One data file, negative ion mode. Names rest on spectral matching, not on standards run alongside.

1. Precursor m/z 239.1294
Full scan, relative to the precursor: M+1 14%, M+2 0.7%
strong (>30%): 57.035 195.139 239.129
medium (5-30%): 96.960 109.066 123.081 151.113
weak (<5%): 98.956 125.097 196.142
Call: Ion C13H19O4-, likely [M-H]- of C13H20O4; structure open. It comes off at 8.3 min. Collision energy 30.
Peaks: 57.035: C3H5O-; 109.066: C7H9O-; 123.081: C8H11O-; 125.097: C8H13O-; 151.113: C10H15O- (loss of C3H4O3); 195.139: C12H19O2- (loss of CO2); 239.129: C13H19O4- (precursor)

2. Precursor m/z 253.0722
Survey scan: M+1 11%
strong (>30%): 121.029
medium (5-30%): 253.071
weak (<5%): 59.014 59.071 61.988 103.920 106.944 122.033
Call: Best ion formula, uncertain: C12H13O6-. It comes off at 7.2 min. Collision energy 30.
Peaks: 121.029: C7H5O2-; 253.071: C12H13O6- (precursor)
Candidates for C12H14O6 [M-H]-, with the chance of each: 0.18 4-[2-(2-hydroxyethoxy)ethoxycarbonyl]benzoic acid, O=C(O)c1ccc(C(=O)OCCOCCO)cc1; 0.03 4-(2,4-dihydroxybutoxycarbonyl)benzoic acid, O=C(O)c1ccc(C(=O)OCC(O)CCO)cc1; 0.79 not listed

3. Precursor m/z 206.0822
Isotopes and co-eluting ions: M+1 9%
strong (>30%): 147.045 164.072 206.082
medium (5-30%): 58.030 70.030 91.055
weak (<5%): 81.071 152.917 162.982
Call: N-acetylphenylalanine, C11H13NO3, [M-H]-, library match (level 2). SMILES CC(=O)NC(Cc1ccccc1)C(=O)O. It comes off at 7.0 min. Collision energy 30.
Peaks: 58.030: C2H4NO-; 70.030: C3H4NO-; 91.055: C7H7- (*Cc1ccccc1); 147.045: C9H7O2- (*C(Cc1ccccc1)C(=O)O); 164.072: C9H10NO2- (loss of C2H2O); 206.082: C11H12NO3- (precursor)

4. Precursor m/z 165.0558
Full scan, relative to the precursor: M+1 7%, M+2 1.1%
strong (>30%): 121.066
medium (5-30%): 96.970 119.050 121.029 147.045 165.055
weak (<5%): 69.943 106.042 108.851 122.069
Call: The ion is C9H9O3-. It comes off at 7.7 min. Collision energy 30.
Peaks: 119.050: C8H7O- (loss of CH2O2); 121.029: C7H5O2- (loss of C2H4O); 121.066: C8H9O- (loss of CO2); 147.045: C9H7O2- (loss of H2O); 165.055: C9H9O3- (precursor)

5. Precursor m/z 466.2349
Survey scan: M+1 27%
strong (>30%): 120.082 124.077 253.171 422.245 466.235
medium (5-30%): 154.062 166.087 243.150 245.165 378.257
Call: Ion C26H32N3O5-, likely [M-H]- of C26H33N3O5; structure open. It comes off at 8.7 min. Collision energy 30.
Peaks: 120.082: C8H10N-; 124.077: C7H10NO-; 154.062: C6H8N3O2-; 166.087: C9H12NO2-; 243.150: C15H19N2O-; 245.165: C15H21N2O-; 253.171: C17H21N2-; 422.245: C25H32N3O3- (loss of CO2); 466.235: C26H32N3O5- (precursor)

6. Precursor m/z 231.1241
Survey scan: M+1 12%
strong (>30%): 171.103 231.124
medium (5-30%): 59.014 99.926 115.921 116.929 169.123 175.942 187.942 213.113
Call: The ion is C11H19O5-. It comes off at 7.9 min. Collision energy 30.
Peaks: 59.014: C2H3O2-; 169.123: C10H17O2- (loss of CH2O3); 171.103: C9H15O3- (loss of C2H4O2); 213.113: C11H17O4- (loss of H2O); 231.124: C11H19O5- (precursor)

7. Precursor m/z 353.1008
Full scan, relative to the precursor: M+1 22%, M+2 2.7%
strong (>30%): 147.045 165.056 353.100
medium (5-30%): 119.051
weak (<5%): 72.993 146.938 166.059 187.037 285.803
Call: The ion is C18H18NaO6-. This ion alone may not settle the call. It comes off at 7.0 min. Collision energy 30.
Peaks: 119.051: C8H7O-; 147.045: C9H7O2-; 165.056: C9H9O3-; 187.037: C9H8NaO3-; 353.100: C18H18NaO6- (precursor)

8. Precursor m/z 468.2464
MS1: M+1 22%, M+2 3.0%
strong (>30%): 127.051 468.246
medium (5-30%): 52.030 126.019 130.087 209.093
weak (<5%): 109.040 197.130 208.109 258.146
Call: Ion C21H34N5O7-, likely [M-H]- of C21H35N5O7; structure open. It comes off at 7.3 min. Collision energy 30.
Peaks: 109.040: C5H5N2O-; 126.019: C5H4NO3-; 127.051: C5H7N2O2-; 130.087: C6H12NO2-; 197.130: C10H17N2O2-; 208.109: C10H14N3O2-; 209.093: C10H13N2O3-; 258.146: C11H20N3O4-; 468.246: C21H34N5O7- (precursor)

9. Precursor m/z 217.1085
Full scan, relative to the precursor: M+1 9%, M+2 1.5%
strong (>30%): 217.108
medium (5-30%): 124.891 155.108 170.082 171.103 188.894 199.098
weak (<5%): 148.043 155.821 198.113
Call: The ion is C10H17O5-. It comes off at 7.3 min. Collision energy 30.
Peaks: 155.108: C9H15O2- (loss of CH2O3); 171.103: C9H15O3- (loss of CH2O2); 199.098: C10H15O4- (loss of H2O); 217.108: C10H17O5- (precursor)

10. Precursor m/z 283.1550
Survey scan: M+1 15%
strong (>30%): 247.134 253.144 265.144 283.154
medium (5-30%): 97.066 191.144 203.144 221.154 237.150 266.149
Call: The ion is C15H23O5-. It comes off at 7.1 min. Collision energy 30.
Peaks: 97.066: C6H9O-; 191.144: C13H19O- (loss of C2H4O4); 203.144: C14H19O- (loss of CH4O4); 221.154: C14H21O2- (loss of CH2O3); 237.150: C14H21O3- (loss of CH2O2); 247.134: C15H19O3- (loss of 2 H2O); 253.144: C14H21O4- (loss of CH2O); 265.144: C15H21O4- (loss of H2O); 283.154: C15H23O5- (precursor)

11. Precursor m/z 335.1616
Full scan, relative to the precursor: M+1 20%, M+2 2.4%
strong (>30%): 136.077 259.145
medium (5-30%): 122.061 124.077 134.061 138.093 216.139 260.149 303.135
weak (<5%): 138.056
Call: Ion C17H23N2O5-, likely [M-H]- of C17H24N2O5; structure open. It comes off at 7.7 min. Collision energy 30.
Peaks: 122.061: C7H8NO-; 124.077: C7H10NO-; 134.061: C8H8NO-; 136.077: C8H10NO-; 138.056: C7H8NO2-; 138.093: C8H12NO-; 216.139: C14H18NO-; 259.145: C15H19N2O2- (loss of C2H4O3); 303.135: C16H19N2O4- (loss of CH4O)

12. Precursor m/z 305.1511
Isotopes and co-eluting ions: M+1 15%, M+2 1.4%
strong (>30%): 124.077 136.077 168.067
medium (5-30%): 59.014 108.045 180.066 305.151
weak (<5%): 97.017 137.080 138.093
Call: The ion is C16H21N2O4-. It comes off at 7.6 min. Collision energy 30.
Peaks: 59.014: C2H3O2-; 108.045: C6H6NO-; 124.077: C7H10NO-; 136.077: C8H10NO-; 168.067: C8H10NO3-; 180.066: C9H10NO3-; 305.151: C16H21N2O4- (precursor)

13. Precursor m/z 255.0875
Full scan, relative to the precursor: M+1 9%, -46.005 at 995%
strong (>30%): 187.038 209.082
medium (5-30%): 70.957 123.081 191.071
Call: The ion is C12H15O6-. It comes off at 7.1 min. Collision energy 30.
Peaks: 123.081: C8H11O-; 191.071: C11H11O3- (loss of CH2O2 + H2O); 209.082: C11H13O4- (loss of CH2O2)

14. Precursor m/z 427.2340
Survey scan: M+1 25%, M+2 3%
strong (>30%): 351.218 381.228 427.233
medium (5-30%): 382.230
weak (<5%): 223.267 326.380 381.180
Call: The ion is C22H35O8-. It comes off at 7.7 min. Collision energy 30.
Peaks: 351.218: C20H31O5- (loss of C2H4O3); 381.228: C21H33O6- (loss of CH2O2); 427.233: C22H35O8- (precursor)

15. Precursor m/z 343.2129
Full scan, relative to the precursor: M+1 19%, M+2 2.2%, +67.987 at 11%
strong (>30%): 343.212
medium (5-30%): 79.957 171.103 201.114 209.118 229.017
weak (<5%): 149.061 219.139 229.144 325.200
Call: The ion is C18H31O6-. It comes off at 8.7 min. Collision energy 30.
Peaks: 149.061: C9H9O2-; 171.103: C9H15O3-; 201.114: C10H17O4-; 209.118: C12H17O3-; 229.144: C12H21O4-; 343.212: C18H31O6- (precursor)

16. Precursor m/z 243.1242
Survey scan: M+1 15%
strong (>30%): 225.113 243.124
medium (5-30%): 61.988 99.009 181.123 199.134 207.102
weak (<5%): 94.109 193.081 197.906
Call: The ion is C12H19O5-. It comes off at 8.8 min. Collision energy 30.
Peaks: 99.009: C4H3O3-; 181.123: C11H17O2- (loss of CH2O3); 199.134: C11H19O3- (loss of CO2); 207.102: C12H15O3- (loss of 2 H2O); 225.113: C12H17O4- (loss of H2O); 243.124: C12H19O5- (precursor)

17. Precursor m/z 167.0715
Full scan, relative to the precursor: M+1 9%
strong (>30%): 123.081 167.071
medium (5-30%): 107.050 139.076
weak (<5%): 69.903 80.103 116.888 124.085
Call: The ion is C9H11O3-. It comes off at 8.1 min. Collision energy 30.
Peaks: 107.050: C7H7O- (loss of C2H4O2); 123.081: C8H11O- (loss of CO2); 139.076: C8H11O2- (loss of CO); 167.071: C9H11O3- (precursor)

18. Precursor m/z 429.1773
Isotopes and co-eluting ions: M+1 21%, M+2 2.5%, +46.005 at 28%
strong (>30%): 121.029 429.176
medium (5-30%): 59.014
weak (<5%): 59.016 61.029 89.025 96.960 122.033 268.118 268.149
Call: Ion C20H29O10-, likely [M-H]- of C20H30O10; structure open. It comes off at 8.6 min. Collision energy 30.
Peaks: 59.014: C2H3O2-; 121.029: C7H5O2-; 429.176: C20H29O10- (precursor)
Candidates for C20H30O10 [M-H]-, with the chance of each: 0.15 O=C(O)c1ccc(C(=O)OCCOCCOCCOCCOCCOCCO)cc1 (in silico); 0.03 O=C(O)c1cccc(C(=O)OCCOCCOCCOCCOCCOCCO)c1 (in silico); 0.82 not listed

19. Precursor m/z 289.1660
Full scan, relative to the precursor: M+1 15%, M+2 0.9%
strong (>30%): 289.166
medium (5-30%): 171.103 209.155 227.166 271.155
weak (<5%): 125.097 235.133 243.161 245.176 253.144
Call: The ion is C14H25O6-. It comes off at 7.9 min. Collision energy 30.
Peaks: 125.097: C8H13O-; 171.103: C9H15O3-; 209.155: C13H21O2- (loss of CH4O4); 227.166: C13H23O3- (loss of CH2O3); 235.133: C14H19O3- (loss of 3 H2O); 243.161: C13H23O4- (loss of CH2O2); 245.176: C13H25O4- (loss of CO2); 253.144: C14H21O4- (loss of 2 H2O); 271.155: C14H23O5- (loss of H2O); 289.166: C14H25O6- (precursor)

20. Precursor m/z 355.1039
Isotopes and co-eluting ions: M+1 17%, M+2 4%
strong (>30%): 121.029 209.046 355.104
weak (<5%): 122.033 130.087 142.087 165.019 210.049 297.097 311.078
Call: Ion C16H19O9-, likely [M-H]- of C16H20O9; structure open. It comes off at 8.3 min. Collision energy 30.
Peaks: 121.029: C7H5O2-; 209.046: C10H9O5-; 355.104: C16H19O9- (precursor)
Candidates for C16H20O9 [M-H]-, with the chance of each: 0.14 O=C(O)COCCOCCOC(=O)c1ccc(C(=O)OCCO)cc1 (in silico); 0.86 not listed

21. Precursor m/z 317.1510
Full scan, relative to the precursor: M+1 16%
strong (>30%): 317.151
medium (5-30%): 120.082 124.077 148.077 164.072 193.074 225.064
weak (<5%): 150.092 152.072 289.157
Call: Best ion formula, uncertain: C17H21N2O4-. It comes off at 8.7 min. Collision energy 30.
Peaks: 120.082: C8H10N-; 124.077: C7H10NO-; 148.077: C9H10NO-; 150.092: C9H12NO-; 152.072: C8H10NO2-; 164.072: C9H10NO2-; 193.074: C10H11NO3-•; 289.157: C16H21N2O3- (loss of CO); 317.151: C17H21N2O4- (precursor)

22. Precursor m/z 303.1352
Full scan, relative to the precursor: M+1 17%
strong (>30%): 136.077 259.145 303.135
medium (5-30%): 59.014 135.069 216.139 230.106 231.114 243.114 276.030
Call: The ion is C16H19N2O4-. It comes off at 8.2 min. Collision energy 30.
Peaks: 59.014: C2H3O2-; 136.077: C8H10NO-; 216.139: C14H18NO- (loss of C2HNO3); 231.114: C13H15N2O2- (loss of C3H4O2); 243.114: C14H15N2O2- (loss of C2H4O2); 259.145: C15H19N2O2- (loss of CO2); 303.135: C16H19N2O4- (precursor)

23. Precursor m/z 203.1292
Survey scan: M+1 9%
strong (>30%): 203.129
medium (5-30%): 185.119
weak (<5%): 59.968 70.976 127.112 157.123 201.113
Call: The ion is C10H19O4-. It comes off at 7.2 min. Collision energy 30.
Peaks: 127.112: C8H15O- (loss of C2H4O3); 157.123: C9H17O2- (loss of CH2O2); 185.119: C10H17O3- (loss of H2O); 203.129: C10H19O4- (precursor)

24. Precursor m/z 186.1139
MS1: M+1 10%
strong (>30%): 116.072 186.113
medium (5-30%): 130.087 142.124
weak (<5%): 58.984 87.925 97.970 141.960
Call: Ion C9H16NO3-, likely [M-H]- of C9H17NO3; structure open. It comes off at 7.3 min. Collision energy 30.
Peaks: 116.072: C5H10NO2- (loss of C4H6O); 130.087: C6H12NO2- (loss of C3H4O); 142.124: C8H16NO- (loss of CO2); 186.113: C9H16NO3- (precursor)

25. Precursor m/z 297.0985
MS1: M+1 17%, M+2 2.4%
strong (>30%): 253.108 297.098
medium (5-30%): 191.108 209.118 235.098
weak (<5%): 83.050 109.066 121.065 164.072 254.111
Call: Ion C14H17O7-, likely [M-H]- of C14H18O7; structure open. It comes off at 8.9 min. Collision energy 30.
Peaks: 83.050: C5H7O-; 109.066: C7H9O-; 121.065: C8H9O-; 191.108: C12H15O2-; 209.118: C12H17O3- (loss of C2O4); 235.098: C13H15O4- (loss of CH2O3); 253.108: C13H17O5- (loss of CO2); 297.098: C14H17O7- (precursor)

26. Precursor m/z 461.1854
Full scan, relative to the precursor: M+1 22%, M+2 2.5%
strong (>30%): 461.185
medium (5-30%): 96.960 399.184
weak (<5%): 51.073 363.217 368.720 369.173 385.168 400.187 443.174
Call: Ion C21H33O9S-, likely [M-H]- of C21H34O9S; structure open. It comes off at 8.3 min. Collision energy 30.
Peaks: 96.960: HO4S-; 363.217: C21H31O5- (loss of H2O4S); 369.173: C19H29O5S- (loss of C2H4O4); 385.168: C19H29O6S- (loss of C2H4O3); 399.184: C20H31O6S- (loss of CH2O3); 443.174: C21H31O8S- (loss of H2O); 461.185: C21H33O9S- (precursor)

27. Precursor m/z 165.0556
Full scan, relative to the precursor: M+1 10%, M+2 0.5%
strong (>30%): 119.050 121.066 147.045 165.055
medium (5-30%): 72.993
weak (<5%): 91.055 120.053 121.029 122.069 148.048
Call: The ion is C9H9O3-. It comes off at 7.0 min. Collision energy 30.
Peaks: 72.993: C2HO3- (loss of C7H8); 119.050: C8H7O- (loss of CH2O2); 121.066: C8H9O- (loss of CO2); 147.045: C9H7O2- (loss of H2O); 165.055: C9H9O3- (precursor)

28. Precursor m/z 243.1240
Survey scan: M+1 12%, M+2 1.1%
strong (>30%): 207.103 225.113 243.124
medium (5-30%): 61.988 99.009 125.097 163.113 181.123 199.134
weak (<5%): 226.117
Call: C12H20O5, seen as [M-H]-. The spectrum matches 4-Oxododecanedioic acid, O=C(O)CCCCCCCC(=O)CCC(=O)O (MSI level 2). In shorthand, FA 12:2;O3. It comes off at 8.3 min. Collision energy 30.
Peaks: 99.009: C4H3O3- (*C(=O)CCC(=O)O); 125.097: C8H13O-; 163.113: C11H15O- (loss of CH4O4); 181.123: C11H17O2- (loss of CH2O3); 199.134: C11H19O3- (loss of CO2); 207.103: C12H15O3- (loss of 2 H2O); 225.113: C12H17O4- (loss of H2O); 243.124: C12H19O5- (precursor)

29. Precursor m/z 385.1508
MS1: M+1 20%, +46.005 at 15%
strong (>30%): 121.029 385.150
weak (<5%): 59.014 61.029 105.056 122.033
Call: Ion C18H25O9-, likely [M-H]- of C18H26O9; structure open. It comes off at 8.3 min. Collision energy 30.
Peaks: 121.029: C7H5O2-; 385.150: C18H25O9- (precursor)
Candidates for C18H26O9 [M-H]-, with the chance of each: 0.11 O=C(O)c1ccc(C(=O)OCCOCCOCCOCCOCCO)cc1 (in silico); 0.07 O=C(O)c1ccccc1C(=O)OCCOCCOCCOCCOCCO (in silico); 0.03 O=C(OCCOCCO)c1ccccc1C(=O)OCCOCCOCCO; 0.79 not listed

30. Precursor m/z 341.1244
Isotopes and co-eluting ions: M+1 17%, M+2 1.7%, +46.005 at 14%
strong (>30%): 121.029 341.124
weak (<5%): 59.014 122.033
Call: Ion C16H21O8-, likely [M-H]- of C16H22O8; structure open. It comes off at 8.1 min. Collision energy 30.
Peaks: 121.029: C7H5O2-; 341.124: C16H21O8- (precursor)
Candidates for C16H22O8 [M-H]-, with the chance of each: 0.15 O=C(O)c1ccc(C(=O)OCCOCCOCCOCCO)cc1 (in silico); 0.05 bis[2-(2-hydroxyethoxy)ethyl] benzene-1,4-dicarboxylate, O=C(OCCOCCO)c1ccc(C(=O)OCCOCCO)cc1; 0.03 O=C(O)c1cccc(C(=O)OCCOCCOCCOCCO)c1 (in silico); 0.77 not listed

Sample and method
Instrument: Thermo Scientific Q Exactive Plus
